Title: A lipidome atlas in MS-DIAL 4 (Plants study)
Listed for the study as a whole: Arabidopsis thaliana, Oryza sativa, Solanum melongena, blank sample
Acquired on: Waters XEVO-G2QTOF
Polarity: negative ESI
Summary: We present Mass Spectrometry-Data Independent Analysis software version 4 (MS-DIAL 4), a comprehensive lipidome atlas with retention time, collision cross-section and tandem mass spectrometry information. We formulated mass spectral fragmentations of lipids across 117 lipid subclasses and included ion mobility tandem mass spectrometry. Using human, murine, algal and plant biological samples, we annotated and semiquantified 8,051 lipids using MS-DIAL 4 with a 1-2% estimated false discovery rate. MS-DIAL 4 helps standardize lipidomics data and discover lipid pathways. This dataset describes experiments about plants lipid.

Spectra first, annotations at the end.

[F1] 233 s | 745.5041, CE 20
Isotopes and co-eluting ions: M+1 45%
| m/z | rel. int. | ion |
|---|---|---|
| 124.844 | 4 |  |
| 153.000 | 7 |  |
| 171.009 | 3 |  |
| 255.234 | 73 | C16H31O2- |
| 256.221 | 4 |  |
| 256.239 | 10 |  |
| 279.235 | 100 | C18H31O2- |
| 280.238 | 18 |  |
| 415.228 | 3 |  |
| 507.271 | 4 | C24H44O9P- |
| 745.506 | 93 | C40H74O10P- precursor |
[F2] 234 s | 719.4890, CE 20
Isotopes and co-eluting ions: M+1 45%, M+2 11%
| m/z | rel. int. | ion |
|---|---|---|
| 152.995 | 18 | C3H6O5P- |
| 227.036 | 6 | C13H7O4- |
| 227.122 | 2 |  |
| 227.190 | 3 |  |
| 253.219 | 20 | C16H29O2- |
| 254.220 | 4 |  |
| 255.233 | 100 | C16H31O2- |
| 256.233 | 12 |  |
| 256.246 | 4 |  |
| 391.220 | 3 |  |
| 409.221 | 2 |  |
| 483.274 | 77 | C22H44O9P- |
| 484.279 | 19 |  |
| 719.487 | 40 | C38H72O10P- precursor |
[F3] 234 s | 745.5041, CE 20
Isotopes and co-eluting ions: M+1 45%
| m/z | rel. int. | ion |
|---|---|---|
| 111.138 | 3 |  |
| 152.998 | 8 |  |
| 182.169 | 2 |  |
| 255.234 | 51 | C16H31O2- |
| 256.241 | 21 |  |
| 279.234 | 100 | C18H31O2- |
| 280.240 | 12 |  |
| 281.244 | 4 |  |
| 415.219 | 3 |  |
| 465.262 | 3 |  |
| 489.295 | 3 |  |
| 745.500 | 94 | C40H74O10P- precursor |
[F4] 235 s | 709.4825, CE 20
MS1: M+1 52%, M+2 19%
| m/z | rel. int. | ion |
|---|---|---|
| 253.215 | 10 |  |
| 277.211 | 6 |  |
| 277.226 | 23 |  |
| 277.248 | 3 |  |
| 278.228 | 12 |  |
| 279.231 | 100 | C18H31O2- |
| 280.236 | 19 |  |
| 280.251 | 15 |  |
| 281.249 | 13 | C18H33O2- |
| 283.153 | 2 |  |
| 445.218 | 3 |  |
| 450.281 | 3 |  |
| 457.562 | 4 |  |
| 709.479 | 38 | C40H70O8P- precursor |
[F5] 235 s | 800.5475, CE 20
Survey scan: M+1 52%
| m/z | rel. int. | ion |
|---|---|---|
| 224.068 | 2 |  |
| 255.233 | 36 | C16H31O2- |
| 256.238 | 5 |  |
| 277.218 | 100 | C18H29O2- |
| 278.224 | 20 |  |
| 279.227 | 3 |  |
| 480.314 | 7 |  |
| 740.528 | 76 |  |
| 741.531 | 40 |  |
| 742.535 | 9 |  |
| 800.543 | 8 | C43H79NO10P- precursor |
[F6] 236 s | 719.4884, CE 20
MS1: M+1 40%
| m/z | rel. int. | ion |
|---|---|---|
| 152.999 | 17 |  |
| 227.031 | 7 | C6H12O7P- |
| 253.215 | 16 | C16H29O2- |
| 254.220 | 5 |  |
| 255.233 | 100 | C16H31O2- |
| 256.206 | 2 |  |
| 256.238 | 13 |  |
| 466.248 | 3 |  |
| 483.277 | 98 | C22H44O9P- |
| 484.272 | 31 |  |
| 485.281 | 5 |  |
| 719.491 | 62 | C38H72O10P- precursor |
[F7] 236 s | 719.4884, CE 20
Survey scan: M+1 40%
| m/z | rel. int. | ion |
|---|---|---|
| 152.981 | 3 |  |
| 152.995 | 8 | C3H6O5P- |
| 227.033 | 3 |  |
| 228.029 | 2 |  |
| 253.218 | 16 | C16H29O2- |
| 254.217 | 5 |  |
| 255.233 | 92 | C16H31O2- |
| 256.235 | 19 |  |
| 257.240 | 2 |  |
| 483.274 | 100 | C22H44O9P- |
| 483.398 | 9 | C29H56O3P- |
| 484.280 | 22 |  |
| 485.282 | 5 |  |
| 719.487 | 48 | C38H72O10P- precursor |
[F8] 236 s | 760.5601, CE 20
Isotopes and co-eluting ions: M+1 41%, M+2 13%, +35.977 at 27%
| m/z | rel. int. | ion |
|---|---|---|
| 101.022 | 7 |  |
| 113.021 | 4 |  |
| 114.015 | 4 |  |
| 119.037 | 8 |  |
| 161.045 | 5 | C6H9O5- |
| 204.943 | 8 |  |
| 225.226 | 15 |  |
| 255.219 | 5 |  |
| 277.219 | 4 | C18H29O2- |
| 534.492 | 20 | C34H64NO3- |
| 535.477 | 13 | C34H63O4- |
| 552.503 | 9 | C34H66NO4- |
| 553.512 | 7 |  |
| 714.552 | 100 | C40H76NO9- (CH2O2 lost) |
| 714.702 | 23 |  |
| 715.553 | 60 |  |
| 716.533 | 6 | C39H74NO10- (C2H4O lost) |
| 716.576 | 4 |  |

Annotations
F1 (745.5041): C40H74O10P-; most likely C40H75O10P as [M-H]-. No structure assigned. Class: Glycerophospholipids. Estimated probability 1.00.
F2 (719.4890): Lipid: PG 16:0_16:1 (C38H73O10P, [M-H]-).
F3 (745.5041): C40H74O10P-; most likely C40H75O10P as [M-H]-. No structure assigned. Class: Glycerophospholipids.
F4 (709.4825): C40H70O8P-; most likely C40H71O8P as [M-H]-. No structure assigned. Class: Glycerophospholipids.
Possible structures for C40H71O8P [M-H]- (probability): CCCCCC=CCC=CCCCCCCCC(=O)OCC(COP(=O)(O)OC)OC(=O)CCCCCCCC=CCC=CCCCCC, p=0.22 | CCCCC=CCC=CCCCCCCCC(=O)OCC(COP(=O)(O)OCC)OC(=O)CCCCCCCC=CCC=CCCCCC, p=0.20 | CCC=CCC=CCC=CCCCCCCCC(=O)OC(COC(=O)CCCCCCCC=CCCCCCCCC)COP(=O)(O)OC, p=0.11 | CCCC=CCC=CCCCCCCCC(=O)OCC(COP(=O)(O)OCCC)OC(=O)CCCCCCCC=CCC=CCCCCC, p=0.03 | other, p=0.44
F5 (800.5475): Fragments are those of a phosphatidylcholine. Mass fits PC 16:0_18:3, C42H78NO8P, as [M+HCOO]-. Chain lengths come from the fragments; sn-positions and double-bond positions are open.
F6 (719.4884): C38H72O10P-; most likely C38H73O10P as [M-H]-. No structure assigned. Class: Glycerophospholipids. Estimated probability 0.99.
F7 (719.4884): Fragments are those of a phosphatidylglycerol (or its isomer BMP). Mass fits PG 16:0_16:1, C38H73O10P, as [M-H]-.
F8 (760.5601): Composition C41H78NO11-; not identified further. Class: Sphingolipids.
